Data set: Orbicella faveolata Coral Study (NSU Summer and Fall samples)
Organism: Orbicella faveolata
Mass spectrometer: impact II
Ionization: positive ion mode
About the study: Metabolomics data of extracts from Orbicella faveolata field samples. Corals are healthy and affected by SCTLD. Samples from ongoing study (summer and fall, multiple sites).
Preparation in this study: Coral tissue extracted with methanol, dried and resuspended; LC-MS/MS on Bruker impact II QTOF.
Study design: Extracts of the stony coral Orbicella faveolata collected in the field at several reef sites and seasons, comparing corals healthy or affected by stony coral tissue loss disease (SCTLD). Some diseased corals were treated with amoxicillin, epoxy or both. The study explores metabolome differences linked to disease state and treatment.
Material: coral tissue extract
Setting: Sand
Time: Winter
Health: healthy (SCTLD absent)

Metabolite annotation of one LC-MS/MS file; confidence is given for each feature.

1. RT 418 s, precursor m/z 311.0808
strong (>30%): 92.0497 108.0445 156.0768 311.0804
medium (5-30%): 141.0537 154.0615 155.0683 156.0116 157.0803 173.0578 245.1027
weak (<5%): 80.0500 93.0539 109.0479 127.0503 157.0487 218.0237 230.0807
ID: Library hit: Sulfadimethoxine; C12H14N4O4S; [M+H]+; COc1cc(NS(=O)(=O)c2ccc(N)cc2)nc(OC)n1. Alternative with the same formula: Sulfadoxine (COc1ncnc(NS(=O)(=O)c2ccc(N)cc2)c1OC).

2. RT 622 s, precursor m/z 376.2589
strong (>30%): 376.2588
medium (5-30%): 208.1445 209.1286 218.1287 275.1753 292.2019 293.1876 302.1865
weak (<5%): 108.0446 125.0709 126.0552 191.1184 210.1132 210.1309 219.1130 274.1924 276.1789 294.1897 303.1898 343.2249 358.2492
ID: Fragment formulas: 302.1865 C17H24N3O2+, 293.1876 C16H25N2O3+, 292.2019 C16H26N3O2+, 275.1753 C16H23N2O2+, 218.1287 C12H16N3O+, 209.1286 C11H17N2O2+. The ion is C21H34N3O3+.

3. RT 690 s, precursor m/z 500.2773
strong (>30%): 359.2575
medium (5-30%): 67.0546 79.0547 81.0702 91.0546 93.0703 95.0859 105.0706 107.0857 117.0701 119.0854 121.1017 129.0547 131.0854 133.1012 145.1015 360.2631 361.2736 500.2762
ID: LPE 20:5, C25H42NO7P, [M+H]+; lysophosphatidylethanolamine by its class-specific fragments. Double-bond position and branching are not determined.

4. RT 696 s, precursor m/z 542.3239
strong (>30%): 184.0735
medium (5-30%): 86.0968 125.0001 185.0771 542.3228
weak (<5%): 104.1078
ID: Fragments are those of a lysophosphatidylcholine. Mass fits LPC 20:5, C28H48NO7P, as [M+H]+. Double-bond position and branching are not determined.

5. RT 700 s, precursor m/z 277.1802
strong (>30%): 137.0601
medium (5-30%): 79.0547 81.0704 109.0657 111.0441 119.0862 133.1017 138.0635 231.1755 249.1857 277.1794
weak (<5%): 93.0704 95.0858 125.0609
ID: Fragments: 137.0601 C8H9O2+, 109.0657 C7H9O+, 81.0704 C6H9+. The ion is C17H25O3+.

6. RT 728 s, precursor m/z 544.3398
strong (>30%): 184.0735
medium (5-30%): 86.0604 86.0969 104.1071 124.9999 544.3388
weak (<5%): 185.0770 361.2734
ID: LPC 20:4, C28H50NO7P, [M+H]+; lysophosphatidylcholine by its class-specific fragments.

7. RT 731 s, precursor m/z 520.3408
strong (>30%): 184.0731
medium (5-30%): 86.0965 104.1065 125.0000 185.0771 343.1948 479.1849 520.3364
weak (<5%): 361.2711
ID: Fragment formulas: 125.0000 C2H6O4P+, 104.1065 C5H14NO+, 86.0965 C5H12N+. Level 3: LPC 18:2 | C26H50NO7P | [M+H]+.

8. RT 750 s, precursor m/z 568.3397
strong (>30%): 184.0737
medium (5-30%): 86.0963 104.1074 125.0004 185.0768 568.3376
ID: Fragments: 125.0004 C2H6O4P+, 104.1074 C5H14NO+, 86.0963 C5H12N+. Level 3: LPC 22:6 | C30H50NO7P | [M+H]+.

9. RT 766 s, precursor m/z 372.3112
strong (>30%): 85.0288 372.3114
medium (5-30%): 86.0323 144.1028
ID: The ion is C21H42NO4+.

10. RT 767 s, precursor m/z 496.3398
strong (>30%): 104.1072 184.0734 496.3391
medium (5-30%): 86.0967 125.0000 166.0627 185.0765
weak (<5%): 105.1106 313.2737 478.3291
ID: lysophosphatidylcholine; LPC 16:0; C24H50NO7P; [M+H]+.

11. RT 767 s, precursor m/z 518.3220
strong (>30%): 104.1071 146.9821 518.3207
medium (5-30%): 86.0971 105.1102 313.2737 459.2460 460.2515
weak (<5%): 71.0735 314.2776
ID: Marker ions: 104.1071 choline. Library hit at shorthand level: LPC 16:0 | C24H50NO7P | [M+Na]+.

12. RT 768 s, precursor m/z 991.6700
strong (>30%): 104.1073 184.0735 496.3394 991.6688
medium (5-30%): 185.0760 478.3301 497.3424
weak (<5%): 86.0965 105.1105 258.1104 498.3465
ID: The ion is C48H101N2O14P2+. Likely class: Glycerophospholipids.

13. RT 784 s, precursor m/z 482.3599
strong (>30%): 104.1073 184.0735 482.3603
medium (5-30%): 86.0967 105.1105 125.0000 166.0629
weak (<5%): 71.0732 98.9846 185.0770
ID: Diagnostic: 104.1073 choline. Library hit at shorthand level: LPC O-16:0 | C24H52NO6P | [M+H]+.

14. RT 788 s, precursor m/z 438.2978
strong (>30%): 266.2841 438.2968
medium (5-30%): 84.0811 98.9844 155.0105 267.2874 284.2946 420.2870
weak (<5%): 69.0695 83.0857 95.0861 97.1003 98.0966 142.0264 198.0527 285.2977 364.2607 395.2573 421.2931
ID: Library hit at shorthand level: LPE O-16:1 | C21H44NO6P | [M+H]+.

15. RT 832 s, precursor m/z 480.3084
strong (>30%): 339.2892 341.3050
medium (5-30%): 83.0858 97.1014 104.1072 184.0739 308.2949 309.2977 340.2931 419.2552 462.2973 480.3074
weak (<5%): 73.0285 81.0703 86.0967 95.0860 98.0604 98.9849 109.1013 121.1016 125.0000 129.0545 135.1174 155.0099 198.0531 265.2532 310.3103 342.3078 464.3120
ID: The ion is C23H47NO7P+.

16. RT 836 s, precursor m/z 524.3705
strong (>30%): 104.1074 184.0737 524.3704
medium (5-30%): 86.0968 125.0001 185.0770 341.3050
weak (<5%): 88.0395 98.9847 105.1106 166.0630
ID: Fragments: 341.3050 C21H41O3+, 125.0001 C2H6O4P+, 104.1074 C5H14NO+, 86.0968 C5H12N+. Fragments are those of a lysophosphatidylcholine. Mass fits LPC 18:0, C26H54NO7P, as [M+H]+.

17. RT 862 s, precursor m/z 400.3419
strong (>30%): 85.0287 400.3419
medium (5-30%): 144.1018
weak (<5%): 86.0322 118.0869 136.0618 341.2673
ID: acylcarnitine; CAR 16:0; C23H45NO4; [M+H]+. Branching and the place of the chain on the backbone are not determined.

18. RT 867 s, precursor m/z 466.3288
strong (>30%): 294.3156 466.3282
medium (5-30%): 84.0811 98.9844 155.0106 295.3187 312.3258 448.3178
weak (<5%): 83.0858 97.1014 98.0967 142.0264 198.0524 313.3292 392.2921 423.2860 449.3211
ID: Peaks explained: 312.3258 C20H42NO+, 294.3156 C20H40N+, 155.0106 C3H8O5P+, 84.0811 C5H10N+. The ion is C23H49NO6P+.
